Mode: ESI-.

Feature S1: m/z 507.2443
mz: 59.014 y: 100 assignment: C2H3O2-
mz: 61.988 y: 12
mz: 71.014 y: 47 assignment: C3H3O2-
mz: 73.030 y: 8 assignment: C3H5O2-
mz: 83.014 y: 5 assignment: C4H3O2-
mz: 85.030 y: 13 assignment: C4H5O2-
mz: 89.025 y: 45 assignment: C3H5O3-
mz: 101.025 y: 31 assignment: C4H5O3-
mz: 113.025 y: 19 assignment: C5H5O3-
mz: 119.035 y: 16 assignment: C4H7O4-
mz: 131.035 y: 7 assignment: C5H7O4-
mz: 143.035 y: 5 assignment: C6H7O4-
mz: 149.046 y: 15 assignment: C5H9O5-
mz: 161.046 y: 6 assignment: C6H9O5-
mz: 179.056 y: 14 assignment: C6H11O6-
mz: 210.125 y: 13
mz: 228.135 y: 9
mz: 315.182 y: 15 assignment: C16H27O6- (loss of C7H12O6)
mz: 427.256 y: 31
mz: 447.223 y: 34 assignment: C21H35O10- (loss of C2H4O2)
mz: 448.228 y: 5
mz: 463.255 y: 23 assignment: C22H39O10- (loss of CO2)
Assignment: The ion is C23H39O12-. Class: Prenol lipids. Estimated probability 1.00. CE 27.5.

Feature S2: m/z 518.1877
mz: 59.014 y: 40 assignment: C2H3O2-
mz: 61.988 y: 100
mz: 71.014 y: 10 assignment: C3H3O2-
mz: 73.030 y: 13 assignment: C3H5O2-
mz: 83.014 y: 5 assignment: C4H3O2-
mz: 89.025 y: 4
mz: 101.025 y: 18 assignment: C4H5O3-
mz: 113.025 y: 7 assignment: C5H5O3-
mz: 149.046 y: 5 assignment: C5H9O5-
mz: 161.046 y: 8 assignment: C6H9O5-
Assignment: Tentative composition C22H32NO13-. Estimated probability 0.83. CE 27.5.

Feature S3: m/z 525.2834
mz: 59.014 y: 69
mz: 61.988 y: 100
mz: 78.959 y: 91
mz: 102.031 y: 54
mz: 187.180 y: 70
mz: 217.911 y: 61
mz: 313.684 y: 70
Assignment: Unknown. CE 27.5.

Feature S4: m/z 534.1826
mz: 59.014 y: 97 assignment: C2H3O2-
mz: 61.988 y: 100
mz: 71.014 y: 30 assignment: C3H3O2-
mz: 73.030 y: 28 assignment: C3H5O2-
mz: 83.014 y: 10 assignment: C4H3O2-
mz: 85.030 y: 6 assignment: C4H5O2-
mz: 89.024 y: 10 assignment: C3H5O3-
mz: 101.025 y: 30 assignment: C4H5O3-
mz: 113.025 y: 14 assignment: C5H5O3-
mz: 119.035 y: 6 assignment: C4H7O4-
mz: 138.069 y: 5
mz: 149.046 y: 8 assignment: C5H9O5-
mz: 151.076 y: 6 assignment: C9H11O2-
mz: 152.085 y: 10 assignment: C9H12O2-•
mz: 153.092 y: 36 assignment: C9H13O2-
mz: 161.046 y: 15 assignment: C6H9O5-
mz: 205.123 y: 18 assignment: C13H17O2-
mz: 221.067 y: 7 assignment: C8H13O7-
mz: 223.134 y: 14 assignment: C13H19O3-
mz: 367.177 y: 14 assignment: C19H27O7- (loss of C3H5NO7)
mz: 385.186 y: 6 assignment: C19H29O8- (loss of C3H3NO6)
mz: 427.197 y: 26 assignment: C21H31O9- (loss of CHNO5)
Assignment: Level 4: C22H32NO14-. CE 27.5.

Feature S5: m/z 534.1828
mz: 59.014 y: 41 assignment: C2H3O2-
mz: 61.988 y: 100
mz: 71.014 y: 14 assignment: C3H3O2-
mz: 73.030 y: 8 assignment: C3H5O2-
mz: 83.014 y: 3
mz: 85.030 y: 4 assignment: C4H5O2-
mz: 89.024 y: 5 assignment: C3H5O3-
mz: 101.025 y: 13 assignment: C4H5O3-
mz: 113.025 y: 6 assignment: C5H5O3-
mz: 161.046 y: 4 assignment: C6H9O5-
mz: 205.123 y: 18 assignment: C13H17O2-
mz: 475.292 y: 15
mz: 493.302 y: 5
Assignment: Precursor ion composition C22H32NO14-; no structure assigned. CE 27.5.

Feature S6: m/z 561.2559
mz: 58.006 y: 4
mz: 59.014 y: 95 assignment: C2H3O2-
mz: 61.988 y: 7
mz: 71.014 y: 70 assignment: C3H3O2-
mz: 72.993 y: 4
mz: 73.030 y: 13 assignment: C3H5O2-
mz: 83.014 y: 3
mz: 85.030 y: 12 assignment: C4H5O2-
mz: 88.988 y: 21 assignment: C2HO4-
mz: 89.025 y: 100 assignment: C3H5O3-
mz: 101.025 y: 57 assignment: C4H5O3-
mz: 108.082 y: 5
mz: 113.025 y: 14 assignment: C5H5O3-
mz: 119.035 y: 9 assignment: C4H7O4-
mz: 131.035 y: 34 assignment: C5H7O4-
mz: 149.046 y: 92 assignment: C5H9O5-
mz: 150.049 y: 3
mz: 152.072 y: 5
mz: 161.046 y: 4 assignment: C6H9O5-
mz: 191.056 y: 15 assignment: C7H11O6-
mz: 311.098 y: 5 assignment: C11H19O10-
mz: 405.175 y: 3
Assignment: The ion is C26H41O13-. Estimated probability 0.99. CE 27.5.

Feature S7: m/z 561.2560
mz: 58.006 y: 3
mz: 59.014 y: 78 assignment: C2H3O2-
mz: 71.014 y: 61 assignment: C3H3O2-
mz: 72.993 y: 3
mz: 73.030 y: 10 assignment: C3H5O2-
mz: 85.030 y: 11 assignment: C4H5O2-
mz: 88.988 y: 4
mz: 89.025 y: 98 assignment: C3H5O3-
mz: 101.025 y: 49 assignment: C4H5O3-
mz: 113.025 y: 13 assignment: C5H5O3-
mz: 119.035 y: 7 assignment: C4H7O4-
mz: 131.035 y: 31 assignment: C5H7O4-
mz: 137.097 y: 5 assignment: C9H13O-
mz: 149.046 y: 100 assignment: C5H9O5-
mz: 161.045 y: 4
mz: 191.056 y: 15 assignment: C7H11O6-
mz: 311.098 y: 5 assignment: C11H19O10-
mz: 527.248 y: 4
Assignment: The ion is C26H41O13-. Estimated probability 0.99. CE 27.5.

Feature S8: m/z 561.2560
mz: 59.014 y: 98 assignment: C2H3O2-
mz: 60.993 y: 10 assignment: CHO3-
mz: 71.014 y: 76 assignment: C3H3O2-
mz: 73.030 y: 16 assignment: C3H5O2-
mz: 83.014 y: 5 assignment: C4H3O2-
mz: 85.030 y: 13 assignment: C4H5O2-
mz: 87.009 y: 4 assignment: C3H3O3-
mz: 88.988 y: 66 assignment: C2HO4-
mz: 89.024 y: 100 assignment: C3H5O3-
mz: 101.025 y: 57 assignment: C4H5O3-
mz: 113.025 y: 15 assignment: C5H5O3-
mz: 115.004 y: 5 assignment: C4H3O4-
mz: 119.035 y: 9 assignment: C4H7O4-
mz: 131.035 y: 35 assignment: C5H7O4-
mz: 149.046 y: 88 assignment: C5H9O5-
mz: 161.046 y: 6 assignment: C6H9O5-
mz: 175.025 y: 6 assignment: C6H7O6-
mz: 191.056 y: 15 assignment: C7H11O6-
mz: 283.109 y: 5
mz: 311.099 y: 4 assignment: C11H19O10-
mz: 427.197 y: 7 assignment: C21H31O9- (loss of C5H10O4)
mz: 529.112 y: 6
Assignment: The ion is C26H41O13-. Estimated probability 0.99. CE 27.5.

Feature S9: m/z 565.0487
mz: 78.959 y: 100 assignment: O3P-
mz: 96.970 y: 38 assignment: H2O4P-
mz: 111.020 y: 8 assignment: C4H3N2O2-
mz: 138.980 y: 4 assignment: C2H4O5P-
mz: 150.980 y: 3 assignment: C3H4O5P-
mz: 158.926 y: 16
mz: 211.001 y: 6 assignment: C5H8O7P-
mz: 241.012 y: 9
mz: 272.957 y: 5
mz: 323.029 y: 59 assignment: C9H12N2O9P-
mz: 324.031 y: 4
mz: 384.985 y: 4 assignment: C9H11N2O11P2- (loss of C6H12O6)
mz: 565.048 y: 28 assignment: C15H23N2O17P2- precursor
Assignment: [M-H]-, C15H24N2O17P2, O=c1ccn(C2OC(COP(=O)(O)OP(=O)(O)OC3OC(CO)C(O)C(O)C3O)C(O)C2O)c(=O)[nH]1, Uridine diphosphate glucose [level 2] Stereochemistry is not determined. (Nucleosides, nucleotides, and analogues / Pyrimidine nucleotides). CE 27.5.

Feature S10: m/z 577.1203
mz: 59.014 y: 23 assignment: C2H3O2-
mz: 71.014 y: 23 assignment: C3H3O2-
mz: 72.993 y: 4
mz: 89.025 y: 3
mz: 93.035 y: 13 assignment: C6H5O-
mz: 115.004 y: 55 assignment: C4H3O4-
mz: 133.014 y: 100 assignment: C4H5O5-
mz: 195.082 y: 8 assignment: C14H11O-
mz: 197.097 y: 27 assignment: C14H13O-
mz: 198.101 y: 3
mz: 213.128 y: 5 assignment: C15H17O-
mz: 239.108 y: 8 assignment: C16H15O2-
mz: 257.118 y: 4
mz: 283.097 y: 14 assignment: C17H15O4-
mz: 301.108 y: 40 assignment: C17H17O5-
mz: 302.112 y: 4
mz: 345.098 y: 33 assignment: C18H17O7-
mz: 346.101 y: 5
mz: 461.109 y: 9 assignment: C22H21O11- (loss of C4H4O4)
Assignment: Best formula C26H26O15 as [M-H]-; not identified further. CE 27.5.

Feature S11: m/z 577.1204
mz: 59.014 y: 26 assignment: C2H3O2-
mz: 71.014 y: 25 assignment: C3H3O2-
mz: 72.993 y: 4
mz: 89.025 y: 6 assignment: C3H5O3-
mz: 93.035 y: 8 assignment: C6H5O-
mz: 115.004 y: 58 assignment: C4H3O4-
mz: 133.015 y: 100 assignment: C4H5O5-
mz: 195.082 y: 6 assignment: C14H11O-
mz: 197.097 y: 24 assignment: C14H13O-
mz: 213.129 y: 5 assignment: C15H17O-
mz: 223.077 y: 6 assignment: C15H11O2-
mz: 239.108 y: 6 assignment: C16H15O2-
mz: 241.087 y: 7 assignment: C15H13O3-
mz: 257.118 y: 12 assignment: C16H17O3-
mz: 283.098 y: 13 assignment: C17H15O4-
mz: 301.108 y: 43 assignment: C17H17O5-
mz: 302.112 y: 5
mz: 345.098 y: 48 assignment: C18H17O7-
mz: 346.100 y: 5
mz: 461.108 y: 10 assignment: C22H21O11- (loss of C4H4O4)
Assignment: Ion C26H25O15-; neutral C26H26O15, RDBE 14; structure open. CE 27.5.

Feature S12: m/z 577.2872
mz: 59.014 y: 100 assignment: C2H3O2-
mz: 61.988 y: 7
mz: 71.014 y: 24 assignment: C3H3O2-
mz: 73.030 y: 15 assignment: C3H5O2-
mz: 83.014 y: 5 assignment: C4H3O2-
mz: 85.030 y: 7 assignment: C4H5O2-
mz: 89.025 y: 8 assignment: C3H5O3-
mz: 101.025 y: 16 assignment: C4H5O3-
mz: 113.025 y: 10 assignment: C5H5O3-
mz: 115.004 y: 4 assignment: C4H3O4-
mz: 133.014 y: 4 assignment: C4H5O5-
mz: 355.249 y: 6 assignment: C20H35O5-
mz: 373.260 y: 17 assignment: C20H37O6-
mz: 517.301 y: 9
mz: 533.296 y: 76 assignment: C26H45O11- (loss of CO2)
mz: 534.300 y: 13
mz: 535.310 y: 5
Assignment: C27H45O13-; most likely C27H46O13 as [M-H]-. No structure assigned. Estimated probability 0.95. CE 27.5.

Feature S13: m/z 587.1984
mz: 59.014 y: 34 assignment: C2H3O2-
mz: 61.988 y: 6
mz: 71.014 y: 18 assignment: C3H3O2-
mz: 83.014 y: 4
mz: 85.030 y: 5 assignment: C4H5O2-
mz: 87.009 y: 23 assignment: C3H3O3-
mz: 101.025 y: 4 assignment: C4H5O3-
mz: 113.025 y: 5 assignment: C5H5O3-
mz: 115.004 y: 45 assignment: C4H3O4-
mz: 175.025 y: 100 assignment: C6H7O6-
mz: 176.028 y: 4
mz: 223.134 y: 7 assignment: C13H19O3-
mz: 267.124 y: 6 assignment: C14H19O5-
mz: 407.136 y: 3
mz: 425.145 y: 18 assignment: C20H25O10- (loss of C6H10O5)
mz: 587.198 y: 31 assignment: C26H35O15- precursor
Assignment: C26H35O15-; most likely C26H36O15 as [M-H]-. No structure assigned. Estimated probability 0.98. CE 27.5.

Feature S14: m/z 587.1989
mz: 57.034 y: 3
mz: 59.014 y: 47 assignment: C2H3O2-
mz: 61.988 y: 5
mz: 71.014 y: 16 assignment: C3H3O2-
mz: 73.030 y: 5 assignment: C3H5O2-
mz: 83.014 y: 5 assignment: C4H3O2-
mz: 85.030 y: 5 assignment: C4H5O2-
mz: 87.009 y: 18 assignment: C3H3O3-
mz: 89.024 y: 5 assignment: C3H5O3-
mz: 101.025 y: 6 assignment: C4H5O3-
mz: 113.025 y: 6 assignment: C5H5O3-
mz: 115.004 y: 40 assignment: C4H3O4-
mz: 157.014 y: 5 assignment: C6H5O5-
mz: 175.025 y: 100 assignment: C6H7O6-
mz: 176.028 y: 4
mz: 207.103 y: 4 assignment: C12H15O3-
mz: 223.134 y: 11 assignment: C13H19O3-
mz: 267.124 y: 7 assignment: C14H19O5-
mz: 425.145 y: 87 assignment: C20H25O10- (loss of C6H10O5)
mz: 426.149 y: 12
mz: 587.197 y: 17 assignment: C26H35O15- precursor
Assignment: C26H35O15-; most likely C26H36O15 as [M-H]-. No structure assigned. Estimated probability 0.98. CE 27.5.

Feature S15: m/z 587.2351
mz: 59.014 y: 100 assignment: C2H3O2-
mz: 61.988 y: 10
mz: 71.014 y: 39 assignment: C3H3O2-
mz: 73.030 y: 18 assignment: C3H5O2-
mz: 83.014 y: 10 assignment: C4H3O2-
mz: 85.030 y: 15 assignment: C4H5O2-
mz: 89.025 y: 16 assignment: C3H5O3-
mz: 101.025 y: 51 assignment: C4H5O3-
mz: 113.025 y: 26 assignment: C5H5O3-
mz: 119.035 y: 6 assignment: C4H7O4-
mz: 131.035 y: 33 assignment: C5H7O4-
mz: 161.046 y: 4
mz: 191.056 y: 20 assignment: C7H11O6-
mz: 233.067 y: 5 assignment: C9H13O7-
Assignment: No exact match. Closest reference: Coreoside b, OCC=CC#CC#CC=CCCC(CCO)OC1OC(CO)C(O)C(O)C1OC1OCC(O)C(O)C1O ([M+HCOO]- 573.2189), shifted by +14.0157 (+CH2). So [M+HCOO]- of C26H38O12. Likely change: one more CH2 (methylated form or homolog). The link is tentative. CE 27.5.

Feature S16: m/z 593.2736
mz: 78.959 y: 67 assignment: O3P-
mz: 96.970 y: 14 assignment: H2O4P-
mz: 152.996 y: 100 assignment: C3H6O5P-
mz: 223.001 y: 10 assignment: C6H8O7P-
mz: 241.012 y: 26 assignment: C6H10O8P-
mz: 277.217 y: 47 assignment: C18H29O2-
mz: 278.220 y: 6
mz: 315.049 y: 15 assignment: C9H16O10P-
mz: 593.273 y: 98 assignment: C27H46O12P- precursor
Assignment: lysophosphatidylinositol; LPI 18:3; C27H47O12P; [M-H]-. CE 27.5.

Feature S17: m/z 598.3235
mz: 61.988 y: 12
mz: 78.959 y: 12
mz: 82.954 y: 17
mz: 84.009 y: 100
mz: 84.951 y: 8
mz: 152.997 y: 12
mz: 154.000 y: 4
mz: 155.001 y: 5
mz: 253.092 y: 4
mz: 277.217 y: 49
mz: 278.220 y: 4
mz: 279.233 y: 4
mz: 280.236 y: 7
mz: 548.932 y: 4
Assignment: No annotation. CE 27.5.

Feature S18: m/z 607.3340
mz: 57.034 y: 4
mz: 59.014 y: 100 assignment: C2H3O2-
mz: 61.988 y: 7
mz: 71.014 y: 32 assignment: C3H3O2-
mz: 73.030 y: 28 assignment: C3H5O2-
mz: 83.014 y: 11 assignment: C4H3O2-
mz: 85.030 y: 9 assignment: C4H5O2-
mz: 87.009 y: 4 assignment: C3H3O3-
mz: 89.025 y: 7 assignment: C3H5O3-
mz: 95.014 y: 3
mz: 101.025 y: 25 assignment: C4H5O3-
mz: 113.025 y: 15 assignment: C5H5O3-
mz: 119.035 y: 3
mz: 143.035 y: 4
mz: 149.046 y: 3
mz: 161.046 y: 7 assignment: C6H9O5-
mz: 359.280 y: 9 assignment: C20H39O5-
mz: 503.323 y: 52 assignment: C26H47O9- (loss of C3H4O4)
mz: 504.324 y: 8
mz: 521.333 y: 16 assignment: C26H49O10- (loss of C3H2O3)
mz: 563.333 y: 3
Assignment: C29H51O13-; most likely C29H52O13 as [M-H]-. No structure assigned. Estimated probability 0.92. CE 27.5.

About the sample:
Species named by the depositors: Carica papaya
MS platform: Q Exactive
Study: Reference metabolome of Carica papaya, several tissues, redundant spectra removed
